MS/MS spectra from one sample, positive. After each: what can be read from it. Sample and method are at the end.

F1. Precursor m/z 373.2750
    81.0701 66 C6H9+
    95.0855 99 C7H11+
    107.0857 87 C8H11+
    121.1012 91 C9H13+
    133.1013 67 C10H13+
    135.0806 85 C9H11O+
    159.1172 158 C12H15+
    173.1329 66 C13H17+
    355.2648 135 C24H35O2+
    373.2742 1000 precursor
Interpretation: The ion is C24H37O3+. Class: Steroids and steroid derivatives. Retention time: 667 s.

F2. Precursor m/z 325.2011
    83.0857 441 C6H11+
    95.0856 299 C7H11+
    107.0856 445 C8H11+
    109.1013 525 C8H13+
    125.0962 542 C8H13O+
    133.1015 337 C10H13+
    137.0600 315 C8H9O2+
    141.0545 296 C7H9O3+
    279.1963 354
    307.1915 1000 C18H27O4+
Interpretation: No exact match. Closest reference: FA 18:3;O2 ([M+H-H2O]+ 293.2111), shifted by +31.9898 (+O2). That gives C18H29O5+. The link is tentative. Retention time: 683 s.

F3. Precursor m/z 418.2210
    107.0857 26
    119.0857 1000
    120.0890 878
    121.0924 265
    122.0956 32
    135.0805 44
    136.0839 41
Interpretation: Not annotated. Retention time: 670 s.

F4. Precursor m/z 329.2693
    67.0547 473 C5H7+
    69.0703 288 C5H9+
    81.0701 845 C6H9+
    83.0858 274 C6H11+
    95.0857 708 C7H11+
    97.1013 384 C7H13+
    109.1014 320 C8H13+
    121.1013 242 C9H13+
    123.1168 228 C9H15+
    279.2321 1000 C18H31O2+
Interpretation: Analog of FA 18:1;O2; mass difference +14.0157, +CH2. Likely C19H36O4, observed as [M+H]+. Reads as one more CH2 (methylated form or homolog). The formula is firmer than the structure. Retention time: 705 s.

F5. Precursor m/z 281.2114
    81.0701 371 C6H9+
    93.0700 449 C7H9+
    107.0856 470 C8H11+
    119.0858 323 C9H11+
    121.1013 812 C9H13+
    133.1013 365 C10H13+
    137.0959 356 C9H13O+
    151.1119 374 C10H15O+
    249.1853 1000 C16H25O2+
    281.2120 460 precursor
Interpretation: The ion is C17H29O3+. Retention time: 649 s.

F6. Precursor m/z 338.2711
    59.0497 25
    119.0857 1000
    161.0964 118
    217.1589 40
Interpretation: No annotation. Retention time: 677 s.

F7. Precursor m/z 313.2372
    67.0546 568 C5H7+
    81.0701 908 C6H9+
    83.0857 479 C6H11+
    95.0856 884 C7H11+
    109.1013 542 C8H13+
    121.1012 1000 C9H13+
    135.1168 897 C10H15+
    217.1953 474
    235.2059 533
    295.2270 613 C18H31O3+
Interpretation: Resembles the [M+H-H2O]+ spectrum of FA 18:1;O2 (m/z 297.2424); the precursor differs by +O. Ion formula C18H33O4+. Most simply an extra oxygen (hydroxylated or oxidized form), position undetermined. The formula is firmer than the structure. Retention time: 667 s.

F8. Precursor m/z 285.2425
    69.0703 861 C5H9+
    81.0701 852 C6H9+
    83.0857 739 C6H11+
    95.0856 1000 C7H11+
    97.1014 708 C7H13+
    109.1014 501 C8H13+
    121.1013 645 C9H13+
    135.1170 711 C10H15+
    217.1956 821 C16H25+
    235.2057 582 C16H27O+
Interpretation: Level 3: related to the [M+H]+ ion of Methyl 12-hydroxyoctadecanoate, CCCCCCC(O)CCCCCCCCCCC(=O)OC, with -C2H6 (-30.0470 Da). Likely C17H32O3, observed as [M+H]+. The formula is firmer than the structure. Retention time: 658 s.

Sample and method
Organism: Bacteroides thetaiotaomicron
Mass spectrometer: Q Exactive
Strain: VPI-5482
Time: 72 h
Method: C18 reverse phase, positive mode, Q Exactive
Extract: C18 SPE, methanol-water (1:1)
Treatment: Pickles extract
Medium: PSB
Data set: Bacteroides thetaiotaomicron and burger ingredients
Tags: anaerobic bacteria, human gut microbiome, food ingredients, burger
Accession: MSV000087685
